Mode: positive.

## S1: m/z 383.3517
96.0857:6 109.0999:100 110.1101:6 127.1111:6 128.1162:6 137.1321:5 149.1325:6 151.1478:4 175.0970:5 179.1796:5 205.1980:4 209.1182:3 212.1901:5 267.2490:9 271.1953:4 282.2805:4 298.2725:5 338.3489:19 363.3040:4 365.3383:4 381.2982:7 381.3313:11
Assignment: Composition C24H47O3+; not identified further. Estimated probability 0.95. Retention time: 7.8 min.
Fragment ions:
  109.0999: C8H13+
  127.1111: C8H15O+
  137.1321: C10H17+
  149.1325: C11H17+
  179.1796: C13H23+

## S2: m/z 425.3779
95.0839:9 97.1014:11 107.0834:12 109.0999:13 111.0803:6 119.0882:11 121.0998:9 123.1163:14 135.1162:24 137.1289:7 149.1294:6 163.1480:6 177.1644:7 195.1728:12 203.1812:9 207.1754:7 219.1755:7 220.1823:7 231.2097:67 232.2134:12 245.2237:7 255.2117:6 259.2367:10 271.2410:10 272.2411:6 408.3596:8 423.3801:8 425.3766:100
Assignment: Composition C30H49O+; not identified further. Likely class: Prenol lipids. Estimated probability 1.00. Retention time: 8.9 min.
Fragment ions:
  97.1014: C7H13+
  109.0999: C8H13+
  111.0803: C7H11O+
  121.0998: C9H13+
  123.1163: C9H15+
  135.1162: C10H15+
  163.1480: C12H19+
  195.1728: C13H23O+
  220.1823: C15H24O+•
  231.2097: C17H27+
  271.2410: C20H31+
  425.3766: precursor
Structure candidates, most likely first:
  Betulin, C=C(C)C1CCC2(CO)CCC3(C)C(CCC4C5(C)CCC(O)C(C)(C)C5CCC43C)C12 as [M+H-H2O]+, p=10%
  C=C(C)C1CCC2(C)CCC3(C)C(CCC4C5(C)CC=C(O)C(C)(C)C5CCC43C)C12 as [M+H]+, p=8%
  Lupenone, C=C(C)C1CCC2(C)CCC3(C)C(CCC4C5(C)CCC(=O)C(C)(C)C5CCC43C)C12 as [M+H]+, p=8%
  CC1(C)CCC23CCC4(C)C(CCC5C6(C)C=CCC(C)(C)C6CCC54C)C2C1OC3 as [M+H]+, p=7%
  something else, p=67%

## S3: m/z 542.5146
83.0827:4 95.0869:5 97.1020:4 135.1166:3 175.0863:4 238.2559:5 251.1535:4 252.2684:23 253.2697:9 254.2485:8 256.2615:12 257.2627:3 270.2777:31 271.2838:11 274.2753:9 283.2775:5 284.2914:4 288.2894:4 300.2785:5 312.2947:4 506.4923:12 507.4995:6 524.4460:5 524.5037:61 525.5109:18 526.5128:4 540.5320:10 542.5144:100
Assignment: Ion C33H68NO4+, likely [M+H]+ of C33H67NO4; structure open. Likely class: Sphingolipids. Estimated probability 0.95. Retention time: 9.1 min.
Fragment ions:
  135.1166: C10H15+
  252.2684: C17H34N+
  256.2615: C16H34NO+
  270.2777: C17H36NO+
  288.2894: C17H38NO2+
  506.4923: C33H64NO2+ (loss of 2 H2O)
  524.5037: C33H66NO3+ (loss of H2O)
  542.5144: precursor

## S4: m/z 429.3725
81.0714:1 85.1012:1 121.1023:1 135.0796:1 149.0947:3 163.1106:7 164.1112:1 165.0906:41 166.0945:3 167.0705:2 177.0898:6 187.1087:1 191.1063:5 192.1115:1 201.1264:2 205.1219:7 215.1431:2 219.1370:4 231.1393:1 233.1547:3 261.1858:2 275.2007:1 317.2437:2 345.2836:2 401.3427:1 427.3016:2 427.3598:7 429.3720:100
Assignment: Composition C29H49O2+; not identified further. Likely class: Prenol lipids. Estimated probability 0.99. Retention time: 9.1 min.
Fragment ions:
  149.0947: C10H13O+
  163.1106: C11H15O+
  165.0906: C10H13O2+
  177.0898: C11H13O2+
  191.1063: C12H15O2+
  201.1264: C14H17O+
  205.1219: C13H17O2+
  219.1370: C14H19O2+
  429.3720: precursor
Structure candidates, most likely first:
  Cc1c(C)c2c(c(C)c1O)C=CC(C)(CCCC(C)CCCC(C)CCCC(C)C)O2 as [M+H]+, p=12%
  Tocopherylquinone, CC1=C(C)C(=O)C(CCC(C)(O)CCCC(C)CCCC(C)CCCC(C)C)=C(C)C1=O as [M+H-H2O]+, p=9%
  Cc1c(C)c2c(c(C)c1O)CCC(C)(CCCC(C)CCCC(C)CCCC(C)(C)O)O2 as [M+H-H2O]+, p=4%
  13-hydroxy-alpha-tocopherol, Cc1c(C)c2c(c(C)c1O)CCC(C)(CCCC(C)CCCC(C)CCCC(C)CO)O2 as [M+H-H2O]+, p=3%
  something else, p=72%

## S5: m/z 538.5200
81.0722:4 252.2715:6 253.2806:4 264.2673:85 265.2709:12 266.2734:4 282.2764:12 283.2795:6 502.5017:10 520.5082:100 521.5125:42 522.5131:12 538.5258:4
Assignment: Cer 18:1;O2/16:0, C34H67NO3, [M+H]+; ceramide by its class-specific fragments. Retention time: 9.9 min.
Fragment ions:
  264.2673: C18H34N+
  520.5082: C34H66NO2+ (loss of H2O)

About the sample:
Organism: Homo sapiens
Mass spectrometer: maXis
Study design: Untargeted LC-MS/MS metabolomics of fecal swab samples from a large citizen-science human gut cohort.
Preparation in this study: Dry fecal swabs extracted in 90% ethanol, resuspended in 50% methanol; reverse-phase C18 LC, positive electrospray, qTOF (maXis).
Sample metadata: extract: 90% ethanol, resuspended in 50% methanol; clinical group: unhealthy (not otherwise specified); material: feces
Study: AmericanGut3K dataset
